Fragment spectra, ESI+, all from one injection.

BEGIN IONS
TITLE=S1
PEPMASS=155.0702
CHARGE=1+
127.0755 100 C7H11O2+ loss of CO
109.0652 83 C7H9O+ loss of CH2O2
81.0705 62 C6H9+ loss of C2H2O3
85.0654 49 C5H9O+ loss of C3H2O2
95.0497 46 C6H7O+ loss of C2H4O2
155.0703 32 C8H11O3+ (precursor)
95.0860 19
93.0704 18 C7H9+ loss of CH2O3
137.0598 17 C8H9O2+ loss of H2O
113.9640 17
109.1015 14
79.0548 13 C6H7+ loss of C2H4O3
113.0600 13 C6H9O2+ loss of C2H2O
97.0653 10 C6H9O+ loss of C2H2O2
83.0498 7 C5H7O+ loss of C3H4O2
111.0445 7 C6H7O2+ loss of C2H4O
91.0548 7 C7H7+ loss of CH2O2 + H2O
137.0961 6
99.0445 6 C5H7O2+ loss of C3H4O
131.9744 5
85.0290 4 C4H5O2+ loss of C4H6O
111.0809 4 C7H11O+ loss of CO2
END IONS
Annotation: Ion formula C8H11O3+; adduct and structure open. Estimated probability 0.99. Retention time: 130 s.

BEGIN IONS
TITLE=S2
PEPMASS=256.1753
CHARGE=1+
89.0603 100 C4H9O2+ (*CCOCCO)
239.1489 71 C10H23O6+ loss of NH3
133.0861 64
177.1121 9 C8H17O4+ (*CCOCCOCCOCCO)
151.0963 6 C6H15O4+ (*OCCOCCOCCO)
195.1228 6 C8H19O5+ (*OCCOCCOCCOCCO)
232.9285 5
END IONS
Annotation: [M+NH4]+ of C10H22O6: pentaethylene glycol, OCCOCCOCCOCCOCCO. Class: Organooxygen compounds. Estimated probability 0.91. Retention time: 128 s.
Possible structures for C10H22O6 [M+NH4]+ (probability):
pentaethylene glycol, OCCOCCOCCOCCOCCO, p=91%
other, p=9%

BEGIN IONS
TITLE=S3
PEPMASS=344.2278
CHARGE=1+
89.0603 100 C4H9O2+ (*CCOCCO)
133.0861 71
327.2011 35 C14H31O8+ loss of NH3
177.1120 17 C8H17O4+ (*CCOCCOCCOCCO)
87.0447 5 C4H7O2+
END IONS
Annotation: [M+NH4]+ of C14H30O8: heptaethylene glycol, OCCOCCOCCOCCOCCOCCOCCO. Class: Organooxygen compounds. Estimated probability 0.96. Retention time: 128 s.
Possible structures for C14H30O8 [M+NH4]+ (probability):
heptaethylene glycol, OCCOCCOCCOCCOCCOCCOCCO, p=96%
other, p=4%

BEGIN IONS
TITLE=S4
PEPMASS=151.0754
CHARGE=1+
105.0703 100 C8H9+ loss of CH2O2
151.0755 90 C9H11O2+ (precursor)
123.0807 52
133.0649 45 C9H9O+ loss of H2O
95.0860 38 C7H11+ loss of C2O2
109.0652 27 C7H9O+ loss of C2H2O
107.0859 19 C8H11+ loss of CO2
91.0547 19 C7H7+ loss of C2H4O2
81.0705 18 C6H9+ loss of C3H2O2
92.0581 16
128.0194 14
79.0549 12 C6H7+ loss of C3H4O2
93.0704 11 C7H9+ loss of C2H2O2
95.0496 11 C6H7O+ loss of C3H4O
120.0892 8
100.0248 8
81.0341 7 C5H5O+ loss of C4H6O
89.0601 5
109.1017 5
123.0444 4 C7H7O2+ loss of C2H4
141.0907 4
105.0037 4
END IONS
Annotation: Ion formula C9H11O2+; adduct and structure open. Estimated probability 1.00. Retention time: 128 s.

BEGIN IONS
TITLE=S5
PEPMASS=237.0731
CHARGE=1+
237.0735 100 C10H14NaO5+ (precursor)
87.0447 11 C4H7O2+
115.0757 9 C6H11O2+
219.0633 6 C10H12NaO4+ loss of H2O
191.1068 5
193.0826 5
151.0866 5
219.1382 5
219.1020 4
97.0653 4 C6H9O+
95.0496 4 C6H7O+
121.1014 4
99.0444 4 C5H7O2+
177.0911 4
105.0700 4 C8H9+
123.0807 4
219.0286 4
81.0705 4 C6H9+
191.0703 4
109.0650 4 C7H9O+
137.0964 3
95.0859 3 C7H11+
149.0961 3
159.1169 3
139.0867 3
121.0653 3 C8H9O+
149.0596 3 C9H9O2+ loss of CH5NaO3
133.1009 3
END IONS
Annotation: Likely formula C10H14O5 ([M+Na]+, ion C10H14NaO5+). Estimated probability 0.95. Retention time: 124 s.

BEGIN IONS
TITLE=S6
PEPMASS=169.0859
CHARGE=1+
127.0755 100 C7H11O2+ loss of C2H2O
109.0651 85 C7H9O+ loss of C2H4O2
151.0754 77 C9H11O2+ loss of H2O
123.0806 73
169.0860 72 C9H13O3+ (precursor)
111.0444 52 C6H7O2+ loss of C3H6O
81.0705 47 C6H9+ loss of C3H4O3
141.0910 34 C8H13O2+ loss of CO
95.0860 34 C7H11+ loss of C2H2O3
105.0703 24 C8H9+ loss of CH2O2 + H2O
99.0445 21 C5H7O2+ loss of C4H6O
95.0496 20 C6H7O+ loss of C3H6O2
133.0649 15 C9H9O+ loss of 2 H2O
85.0654 13 C5H9O+ loss of C4H4O2
79.0548 13 C6H7+ loss of C3H6O3
107.0859 12 C8H11+ loss of CH2O3
111.0807 11 C7H11O+ loss of C2H2O2
83.0497 10 C5H7O+ loss of C4H6O2
137.0234 9
123.0444 7 C7H7O2+ loss of C2H6O
127.0393 6 C6H7O3+ loss of C3H6
85.0290 6 C4H5O2+ loss of C5H8O
93.0704 5 C7H9+ loss of C2H4O3
97.0651 5 C6H9O+ loss of C3H4O2
123.1170 5
141.0548 4 C7H9O3+ loss of C2H4
END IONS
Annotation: Ion formula C9H13O3+; adduct and structure open. Estimated probability 1.00. Retention time: 126 s.

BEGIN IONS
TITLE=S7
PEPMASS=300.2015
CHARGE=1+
89.0603 100 C4H9O2+ (*CCOCCO)
133.0861 60
283.1751 50 C12H27O7+ loss of NH3
177.1122 17
239.1487 4 C10H23O6+ (*OCCOCCOCCOCCOCCO)
END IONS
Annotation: [M+NH4]+ of C12H26O7: Hexaethylene glycol, OCCOCCOCCOCCOCCOCCO. Class: Organooxygen compounds. Estimated probability 0.95. Retention time: 129 s.
Possible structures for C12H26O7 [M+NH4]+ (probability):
Hexaethylene glycol, OCCOCCOCCOCCOCCOCCO, p=95%
other, p=5%

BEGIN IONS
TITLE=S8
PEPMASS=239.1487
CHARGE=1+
89.0603 100 C4H9O2+
133.0861 44
239.1487 9 C10H23O6+ (precursor)
221.0791 5
END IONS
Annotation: Ion formula C10H23O6+; adduct and structure open. Class: Organooxygen compounds. May be an in-source fragment. Estimated probability 1.00. Retention time: 132 s.

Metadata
Organism listed for the study: Lingulodinium
MS platform: Q Exactive
Method: positive mode
Material: sea spray aerosol (PPL extracted)
Setting: coastal pier, red tide bloom
Project: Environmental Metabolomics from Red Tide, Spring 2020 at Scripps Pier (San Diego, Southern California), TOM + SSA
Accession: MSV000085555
